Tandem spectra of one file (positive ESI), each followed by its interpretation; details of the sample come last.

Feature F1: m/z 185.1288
84.1115  573; 97.9683  573; 98.0393  573; 98.0603  4788 "C5H8NO+ (C4H9NO lost)"; 98.0943  604; 99.0632  734; 113.9634  553; 116.9759  805
117.0656  523 "C4H9N2O2+ (C5H8 lost)"; 125.0008  644; 125.1059  976; 126.0909  10000 "C7H12NO+ (C2H5NO lost)"; 127.0406  513; 127.0961  1469; 133.9755  563; 140.9601  553
148.9701  624; 150.9736  533
Assignment: Ion C9H17N2O2+, likely [M+H]+ of C9H16N2O2; structure open. Estimated probability 0.94. Retention time: 0.8 min.
Chance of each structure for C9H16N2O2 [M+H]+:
N-[3-(2-oxopyrrolidin-1-yl)propyl]acetamide, CC(=O)NCCCN1CCCC1=O (0.44)
not listed (0.56)

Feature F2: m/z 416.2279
99.0446  426 "C5H7O2+"; 102.0905  416 "C5H12NO+"; 115.0397  539 "C5H7O3+"; 123.1163  1383 "C9H15+"; 145.0499  2815 "C6H9O4+"; 202.1077  10000 "C9H16NO4+"; 203.1116  940; 216.1231  490 "C10H18NO4+"
228.1228  657 "C11H18NO4+"; 416.2266  1143 "C20H34NO8+ precursor"
Assignment: Ion C20H34NO8+, likely [M+H]+ of C20H33NO8; structure open. Estimated probability 0.93. Retention time: 3.0 min.
Chance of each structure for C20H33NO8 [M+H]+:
COC(=O)CCC(=O)OC1CC(C)(C)N(CCOC(=O)CCC(=O)O)C(C)(C)C1 (in silico) (0.21)
not listed (0.79)

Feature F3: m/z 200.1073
91.0580  1278; 95.0875  1090; 96.9403  1499; 102.0499  1278; 106.0640  1261 "C7H8N+ (C6H6O lost)"; 107.0725  3135; 108.0463  2505 "C6H6NO+ (C7H8 lost)"; 108.8819  1039
109.0521  10000; 112.9662  1278; 116.0677  1244; 154.0794  1414; 156.0867  1158; 157.0795  1090; 165.0655  1346; 183.0648  1124
198.0933  1567; 200.1084  2402 "C13H14NO+ precursor"
Assignment: Ion C13H14NO+, likely [M+H]+ of C13H13NO; structure open. Estimated probability 0.92. Retention time: 5.1 min.
Chance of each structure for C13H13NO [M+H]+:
p-(p-Toluidino)phenol, Cc1ccc(Nc2ccc(O)cc2)cc1 (0.37)
not listed (0.63)

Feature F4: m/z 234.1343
83.0495  1611 "C5H7O+"; 99.0434  724 "C5H7O2+"; 101.0592  1827 "C5H9O2+"; 111.0441  7368 "C6H7O2+"; 113.0601  2639 "C6H9O2+"; 127.0755  1796 "C7H11O2+"; 129.0549  737 "C6H9O3+"; 137.0597  493 "C8H9O2+ (C2H11NO3 lost)"
155.0705  10000 "C8H11O3+ (C2H9NO2 lost)"; 156.0741  1017; 173.0807  8330 "C8H13O4+ (C2H7NO lost)"; 174.0838  862; 217.1074  2793 "C10H17O5+ (NH3 lost)"
Assignment: Composition C10H20NO5+; not identified further. Estimated probability 1.00. Retention time: 3.0 min.

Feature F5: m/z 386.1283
106.0650  1080 "C7H8N+"; 108.0446  578 "C6H6NO+"; 156.0111  1111 "C6H6NO2S+"; 157.0504  616 "C8H5N4+"; 202.0977  630 "C11H12N3O+"; 214.0855  641; 215.0936  1105 "C11H11N4O+"; 229.1084  10000 "C12H13N4O+"
230.1148  3701; 231.1240  3545 "C12H15N4O+"; 232.1263  755; 245.0995  662 "C15H17OS+"; 293.0703  470; 320.1492  806 "C18H18N5O+ (H2O2S lost)"; 386.1266  3789 "C18H20N5O3S+ precursor"
Assignment: Ion C18H20N5O3S+, likely [M+H]+ of C18H19N5O3S; structure open. Estimated probability 0.95. Retention time: 5.4 min.
Chance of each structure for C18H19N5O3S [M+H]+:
Nc1ccc(S(=O)(=O)Nc2nc3ccccc3nc2N2CCOCC2)cc1 (0.11)
not listed (0.89)

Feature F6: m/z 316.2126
81.0700  769 "C6H9+"; 84.0812  826 "C5H10N+"; 102.0912  10000 "C5H12NO+"; 103.0948  441; 115.0389  1791 "C5H7O3+"; 123.1173  3015 "C9H15+"; 124.1198  584; 128.1072  1185 "C7H14NO+"
316.2128  1372 "C16H30NO5+ precursor"
Assignment: Ion C16H30NO5+, likely [M+H]+ of C16H29NO5; structure open. Estimated probability 0.91. Retention time: 2.3 min.
Chance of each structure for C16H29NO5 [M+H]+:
COC(=O)CCC(=O)OCCN1C(C)(C)CC(O)CC1(C)C (0.11)
CC1(C)CC(OC(=O)CCCC(=O)O)CC(C)(C)N1CCO (in silico) (0.03)
COC(=O)CCC(=O)OC1CC(C)(C)N(CCO)C(C)(C)C1 (in silico) (0.03)
not listed (0.83)

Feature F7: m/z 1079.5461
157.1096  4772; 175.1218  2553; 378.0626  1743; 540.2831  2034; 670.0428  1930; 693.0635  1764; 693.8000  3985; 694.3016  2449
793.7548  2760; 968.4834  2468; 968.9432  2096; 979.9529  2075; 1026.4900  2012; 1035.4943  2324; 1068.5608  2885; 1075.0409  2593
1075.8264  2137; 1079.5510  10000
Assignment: Unassigned. Retention time: 3.3 min.

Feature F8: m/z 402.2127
96.0887  404; 101.0209  584; 102.0908  1108 "C5H12NO+"; 123.1155  952 "C9H15+"; 124.1224  404; 144.8884  410; 145.0494  3354 "C6H9O4+"; 202.1076  10000 "C9H16NO4+"
203.1085  747; 204.1135  560; 228.1226  1042 "C11H18NO4+"; 402.2147  1993 "C19H32NO8+ precursor"
Assignment: Ion C19H32NO8+, likely [M+H]+ of C19H31NO8; structure open. Estimated probability 0.90. Retention time: 2.2 min.
Chance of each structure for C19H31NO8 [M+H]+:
CC1(C)CC(OC(=O)CCC(=O)O)CC(C)(C)N1CCOC(=O)CCC(=O)O (in silico) (0.22)
not listed (0.78)

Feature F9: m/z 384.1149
136.0625  1841 "C5H6N5+ protonated adenine"; 148.0618  626; 162.0776  2362; 188.0571  1522; 192.0526  1914; 206.0671  1028; 234.0623  2098; 235.0683  476
252.0730  10000 "C9H10N5O4+"; 253.0771  1224
Assignment: [M+H]+ of S-N6-succinyladenosine (C14H17N5O8); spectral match. C(=O)(O)C(CC(=O)O)Nc1ncnc2c1ncn2C1OC(CO)C(O)C1O. Retention time: 0.7 min.

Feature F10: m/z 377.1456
172.0874  2004 "C10H10N3+"; 198.0660  690 "C11H8N3O+"; 200.0826  679 "C11H10N3O+"; 216.0764  984; 243.0881  10000; 244.0897  1123; 359.1359  681 "C17H19N4O5+ (H2O lost)"; 377.1453  2974 "C17H21N4O6+ precursor"
Assignment: [M+H]+ of C17H20N4O6. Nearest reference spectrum Riboflavin, Cc1cc2nc3c(O)nc(=O)nc-3n(CC(O)C(O)C(O)CO)c2cc1C; the fit is partial, so an isomer is as likely. Retention time: 2.8 min.

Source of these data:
Source: Homo sapiens
Instrument: maXis
Sample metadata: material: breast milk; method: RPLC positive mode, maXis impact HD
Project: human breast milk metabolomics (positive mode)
Keywords: breast milk, prenatal, drugs
